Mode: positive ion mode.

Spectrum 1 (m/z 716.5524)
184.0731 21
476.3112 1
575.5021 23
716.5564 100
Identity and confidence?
Ion C40H79NO7P+, likely [M+H]+ of C40H78NO7P; structure open. Class: Glycerophospholipids. Estimated probability 0.99. It comes off at 6.7 min.
Annotated peaks: 184.0731: C5H15NO4P+ | 575.5021: C37H67O4+ | 716.5564: precursor

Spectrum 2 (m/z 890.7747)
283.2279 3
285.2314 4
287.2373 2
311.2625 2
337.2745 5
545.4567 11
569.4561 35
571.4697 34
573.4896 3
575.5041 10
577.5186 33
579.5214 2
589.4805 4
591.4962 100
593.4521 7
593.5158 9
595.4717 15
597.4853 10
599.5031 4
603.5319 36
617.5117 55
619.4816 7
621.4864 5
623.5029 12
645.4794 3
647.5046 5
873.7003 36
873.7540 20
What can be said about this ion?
Ion C55H104NO7+, likely [M+NH4]+ of C55H100O7; structure open. Class: Glycerolipids. Estimated probability 0.96. It comes off at 9.7 min.
Annotated peaks: 337.2745: C21H37O3+ | 545.4567: C35H61O4+ | 575.5041: C37H67O4+ | 577.5186: C37H69O4+ | 589.4805: C37H65O5+ | 591.4962: C37H67O5+ | 593.5158: C37H69O5+ | 603.5319: C39H71O4+ | 617.5117: C39H69O5+ | 873.7540: C55H101O7+

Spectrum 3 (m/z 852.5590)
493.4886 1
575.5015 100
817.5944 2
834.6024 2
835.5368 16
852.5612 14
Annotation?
[M+NH4]+ of PI 34:2, C43H79O13P (rule-based lipid annotation). Sum composition; the individual chains are not resolved. It comes off at 5.3 min.
Annotated peaks: 575.5015: C37H67O4+ | 835.5368: C43H80O13P+ | 852.5612: precursor

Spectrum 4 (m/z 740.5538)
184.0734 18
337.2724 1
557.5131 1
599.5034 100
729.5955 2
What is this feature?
Ion formula C42H79NO7P+; adduct and structure open. Estimated probability 0.91. It comes off at 6.1 min.
Annotated peaks: 184.0734: C5H15NO4P+ | 599.5034: C39H67O4+

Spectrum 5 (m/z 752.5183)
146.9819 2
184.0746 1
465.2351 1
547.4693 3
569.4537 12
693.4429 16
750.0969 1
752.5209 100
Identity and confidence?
Ion C40H76NNaO8P+, likely [M+Na]+ of C40H76NO8P; structure open. Class: Glycerophospholipids. Estimated probability 0.95. It comes off at 5.8 min.
Annotated peaks: 146.9819: C2H5NaO4P+ | 693.4429: C37H67NaO8P+ | 752.5209: precursor

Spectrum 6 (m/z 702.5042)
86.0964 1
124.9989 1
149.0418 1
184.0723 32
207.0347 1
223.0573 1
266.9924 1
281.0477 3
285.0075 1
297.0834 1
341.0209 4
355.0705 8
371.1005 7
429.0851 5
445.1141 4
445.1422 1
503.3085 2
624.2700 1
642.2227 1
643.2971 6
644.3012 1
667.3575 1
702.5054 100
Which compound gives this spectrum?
phosphatidylcholine; PC 30:2; C38H72NO8P; [M+H]+. Sum composition; the individual chains are not resolved. It comes off at 5.1 min.
Annotated peaks: 184.0723: C5H15NO4P+ | 702.5054: precursor

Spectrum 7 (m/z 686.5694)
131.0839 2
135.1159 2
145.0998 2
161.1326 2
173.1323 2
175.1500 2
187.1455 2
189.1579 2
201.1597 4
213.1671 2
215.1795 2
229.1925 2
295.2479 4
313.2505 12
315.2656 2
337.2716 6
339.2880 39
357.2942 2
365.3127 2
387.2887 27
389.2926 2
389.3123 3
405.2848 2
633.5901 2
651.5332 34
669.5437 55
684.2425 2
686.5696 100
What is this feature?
Lipid: DG 18:1_22:5 (C43H72O5, [M+NH4]+). Double-bond positions are not determined. It comes off at 7.7 min.
Annotated peaks: 215.1795: C16H23+ | 339.2880: C21H39O3+ | 387.2887: C25H39O3+ | 651.5332: C43H71O4+ | 669.5437: C43H73O5+ | 686.5696: precursor

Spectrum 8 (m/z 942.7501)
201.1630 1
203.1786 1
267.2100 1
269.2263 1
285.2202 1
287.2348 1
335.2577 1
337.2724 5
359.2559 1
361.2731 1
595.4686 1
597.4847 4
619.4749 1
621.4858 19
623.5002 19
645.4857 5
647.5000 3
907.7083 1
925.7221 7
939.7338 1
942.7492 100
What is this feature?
Ion formula C61H100NO6+; adduct and structure open. Class: Glycerolipids. Estimated probability 1.00. It comes off at 9.8 min.
Annotated peaks: 201.1630: C15H21+ | 203.1786: C15H23+ | 267.2100: C20H27+ | 269.2263: C20H29+ | 285.2202: C20H29O+ | 337.2724: C21H37O3+ | 597.4847: C39H65O4+ | 621.4858: C41H65O4+ | 623.5002: C41H67O4+ | 645.4857: C43H65O4+ | 647.5000: C43H67O4+ | 942.7492: precursor

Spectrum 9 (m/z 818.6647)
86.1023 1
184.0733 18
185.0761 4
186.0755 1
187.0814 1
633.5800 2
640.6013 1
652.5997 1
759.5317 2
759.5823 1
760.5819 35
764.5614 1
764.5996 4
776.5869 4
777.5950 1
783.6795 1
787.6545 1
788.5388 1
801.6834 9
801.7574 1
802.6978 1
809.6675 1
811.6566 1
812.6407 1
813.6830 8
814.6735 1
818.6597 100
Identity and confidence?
Level 3: PC 38:0 | C46H92NO8P | [M+H]+. Sum composition; the individual chains are not resolved. It comes off at 8.3 min.
Annotated peaks: 184.0733: C5H15NO4P+ | 633.5800: C41H77O4+ | 760.5819: C42H83NO8P+ | 818.6597: precursor

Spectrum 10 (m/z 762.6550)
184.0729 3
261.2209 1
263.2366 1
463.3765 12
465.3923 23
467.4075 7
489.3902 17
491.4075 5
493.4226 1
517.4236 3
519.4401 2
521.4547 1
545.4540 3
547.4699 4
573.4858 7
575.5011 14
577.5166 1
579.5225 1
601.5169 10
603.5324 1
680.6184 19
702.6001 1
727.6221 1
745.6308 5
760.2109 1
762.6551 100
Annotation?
Ion formula C47H88NO6+; adduct and structure open. Class: Glycerolipids. Estimated probability 1.00. It comes off at 9.4 min.
Annotated peaks: 184.0729: C9H12O4+• | 463.3765: C29H51O4+ | 465.3923: C29H53O4+ | 467.4075: C29H55O4+ | 491.4075: C31H55O4+ | 517.4236: C33H57O4+ | 519.4401: C33H59O4+ | 545.4540: C35H61O4+ | 547.4699: C35H63O4+ | 573.4858: C37H65O4+ | 575.5011: C37H67O4+ | 601.5169: C39H69O4+ | 680.6184: C42H82NO5+ | 702.6001: C44H80NO5+ | 727.6221: C47H83O5+ | 745.6308: C47H85O6+ | 762.6551: precursor

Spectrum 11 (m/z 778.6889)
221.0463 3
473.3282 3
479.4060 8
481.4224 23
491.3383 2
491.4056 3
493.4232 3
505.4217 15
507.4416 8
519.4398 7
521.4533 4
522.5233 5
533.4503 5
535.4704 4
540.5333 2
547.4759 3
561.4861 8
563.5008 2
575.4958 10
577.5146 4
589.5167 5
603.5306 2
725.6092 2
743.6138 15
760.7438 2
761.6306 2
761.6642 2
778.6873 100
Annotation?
Ion formula C48H92NO6+; adduct and structure open. Class: Glycerolipids. Estimated probability 1.00. It comes off at 9.8 min.
Annotated peaks: 481.4224: C30H57O4+ | 493.4232: C31H57O4+ | 507.4416: C32H59O4+ | 519.4398: C33H59O4+ | 521.4533: C33H61O4+ | 522.5233: C34H68NO2+ | 535.4704: C34H63O4+ | 540.5333: C34H70NO3+ | 547.4759: C35H63O4+ | 561.4861: C36H65O4+ | 563.5008: C36H67O4+ | 589.5167: C38H69O4+ | 761.6642: C48H89O6+ | 778.6873: precursor

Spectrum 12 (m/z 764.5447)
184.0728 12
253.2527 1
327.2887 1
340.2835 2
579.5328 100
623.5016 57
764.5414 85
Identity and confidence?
phosphatidylserine; PS 34:0; C40H78NO10P; [M+H]+. Only the total of carbons and double bonds is known. It comes off at 6.3 min.
Annotated peaks: 579.5328: C37H71O4+ | 623.5016: C34H72O7P+ | 764.5414: precursor

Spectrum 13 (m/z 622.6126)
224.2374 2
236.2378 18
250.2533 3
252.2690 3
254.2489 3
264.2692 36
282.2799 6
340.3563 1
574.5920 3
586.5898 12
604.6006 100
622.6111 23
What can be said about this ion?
Cer 40:1;O2, C40H79NO3, [M+H]+; ceramide by its class-specific fragments. It comes off at 8.5 min.
Annotated peaks: 236.2378: C16H30N+ | 264.2692: C18H34N+ | 282.2799: C18H36NO+ | 586.5898: C40H76NO+ | 604.6006: C40H78NO2+ | 622.6111: precursor

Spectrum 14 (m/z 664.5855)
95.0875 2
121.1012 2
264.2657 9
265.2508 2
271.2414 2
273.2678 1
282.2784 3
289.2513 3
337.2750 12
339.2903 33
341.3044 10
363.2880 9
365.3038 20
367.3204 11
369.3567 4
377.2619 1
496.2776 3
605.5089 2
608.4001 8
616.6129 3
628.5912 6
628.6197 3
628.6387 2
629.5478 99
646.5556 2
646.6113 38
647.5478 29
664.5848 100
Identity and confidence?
Ion formula C41H78NO5+; adduct and structure open. Class: Glycerolipids. Estimated probability 1.00. It comes off at 8.3 min.
Annotated peaks: 337.2750: C21H37O3+ | 339.2903: C21H39O3+ | 341.3044: C21H41O3+ | 363.2880: C23H39O3+ | 365.3038: C23H41O3+ | 367.3204: C23H43O3+ | 629.5478: C41H73O4+ | 664.5848: precursor

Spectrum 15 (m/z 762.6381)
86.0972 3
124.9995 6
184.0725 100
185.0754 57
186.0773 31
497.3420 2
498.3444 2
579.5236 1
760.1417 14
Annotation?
[M+H]+ of PC O-35:0, C43H88NO7P (rule-based lipid annotation). It comes off at 6.9 min.
Annotated peaks: 124.9995: C2H6O4P+ | 184.0725: C5H15NO4P+

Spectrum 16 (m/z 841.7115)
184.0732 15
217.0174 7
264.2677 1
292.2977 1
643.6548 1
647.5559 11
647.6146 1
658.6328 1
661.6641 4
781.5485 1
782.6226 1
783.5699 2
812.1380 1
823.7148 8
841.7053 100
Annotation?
Fragments are those of a sphingomyelin. Mass fits SM 44:2;O2, C49H97N2O6P, as [M+H]+. Sum composition; the individual chains are not resolved. It comes off at 8.8 min.
Annotated peaks: 184.0732: C5H15NO4P+ | 264.2677: C18H34N+

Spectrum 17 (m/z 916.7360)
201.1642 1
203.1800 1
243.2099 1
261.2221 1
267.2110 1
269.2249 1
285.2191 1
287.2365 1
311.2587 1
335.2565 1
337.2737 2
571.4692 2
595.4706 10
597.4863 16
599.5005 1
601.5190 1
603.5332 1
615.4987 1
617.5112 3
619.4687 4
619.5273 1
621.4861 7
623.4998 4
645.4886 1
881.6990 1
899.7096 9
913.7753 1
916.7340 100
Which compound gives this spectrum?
Level 3: TG 56:10 | C59H94O6 | [M+NH4]+. It comes off at 9.7 min.
Annotated peaks: 201.1642: C15H21+ | 267.2110: C20H27+ | 269.2249: C20H29+ | 287.2365: C20H31O+ | 311.2587: C19H35O3+ | 335.2565: C21H35O3+ | 337.2737: C21H37O3+ | 571.4692: C37H63O4+ | 595.4706: C39H63O4+ | 597.4863: C39H65O4+ | 599.5005: C39H67O4+ | 601.5190: C39H69O4+ | 603.5332: C39H71O4+ | 615.4987: C39H67O5+ | 617.5112: C39H69O5+ | 619.4687: C41H63O4+ | 619.5273: C39H71O5+ | 621.4861: C41H65O4+ | 623.4998: C41H67O4+ | 645.4886: C43H65O4+ | 899.7096: C59H95O6+ | 916.7340: precursor

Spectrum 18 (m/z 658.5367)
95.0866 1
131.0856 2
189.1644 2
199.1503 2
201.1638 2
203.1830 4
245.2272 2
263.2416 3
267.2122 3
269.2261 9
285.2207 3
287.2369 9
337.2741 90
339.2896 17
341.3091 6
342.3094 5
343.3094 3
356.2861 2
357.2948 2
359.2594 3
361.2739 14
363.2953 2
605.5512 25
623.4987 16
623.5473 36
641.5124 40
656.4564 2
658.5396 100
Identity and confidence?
Lipid: DG 18:2_20:4 (C41H68O5, [M+NH4]+). It comes off at 7.3 min.
Annotated peaks: 269.2261: C20H29+ | 287.2369: C20H31O+ | 337.2741: C21H37O3+ | 339.2896: C21H39O3+ | 361.2739: C23H37O3+ | 641.5124: C41H69O5+ | 658.5396: precursor

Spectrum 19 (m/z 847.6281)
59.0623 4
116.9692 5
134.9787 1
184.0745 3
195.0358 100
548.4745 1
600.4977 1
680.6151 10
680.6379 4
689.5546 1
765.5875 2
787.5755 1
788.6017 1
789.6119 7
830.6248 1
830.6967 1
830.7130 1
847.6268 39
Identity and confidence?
Not annotated. It comes off at 9.4 min.

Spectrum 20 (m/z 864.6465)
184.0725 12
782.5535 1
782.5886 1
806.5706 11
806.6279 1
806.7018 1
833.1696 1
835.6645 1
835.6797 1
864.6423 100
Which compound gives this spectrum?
Lipid: PC 42:5 (C50H90NO8P, [M+H]+). It comes off at 7.8 min.
Annotated peaks: 184.0725: C5H15NO4P+ | 806.5706: C46H81NO8P+ | 864.6423: precursor

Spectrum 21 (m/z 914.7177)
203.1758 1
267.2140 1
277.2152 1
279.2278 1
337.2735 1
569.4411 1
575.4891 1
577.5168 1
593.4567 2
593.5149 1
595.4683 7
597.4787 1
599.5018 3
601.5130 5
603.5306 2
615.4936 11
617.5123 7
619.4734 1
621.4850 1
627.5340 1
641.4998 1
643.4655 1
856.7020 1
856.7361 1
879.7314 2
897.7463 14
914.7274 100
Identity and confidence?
Level 3: TG 56:11 | C59H92O6 | [M+NH4]+. It comes off at 9.5 min.
Annotated peaks: 277.2152: C18H29O2+ | 337.2735: C21H37O3+ | 577.5168: C37H69O4+ | 593.4567: C39H61O4+ | 599.5018: C39H67O4+ | 617.5123: C39H69O5+ | 619.4734: C41H63O4+ | 621.4850: C41H65O4+ | 627.5340: C41H71O4+ | 914.7274: precursor

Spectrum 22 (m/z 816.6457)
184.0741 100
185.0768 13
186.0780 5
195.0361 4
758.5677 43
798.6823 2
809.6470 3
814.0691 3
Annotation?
PC 38:1, C46H90NO8P, [M+H]+; phosphatidylcholine by its class-specific fragments. It comes off at 8.1 min.
Annotated peaks: 184.0741: C5H15NO4P+ | 758.5677: C42H81NO8P+

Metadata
Organism: Homo sapiens
Clinical group: healthy control
Material: fasted plasma
Method: positive mode QTOF
Study: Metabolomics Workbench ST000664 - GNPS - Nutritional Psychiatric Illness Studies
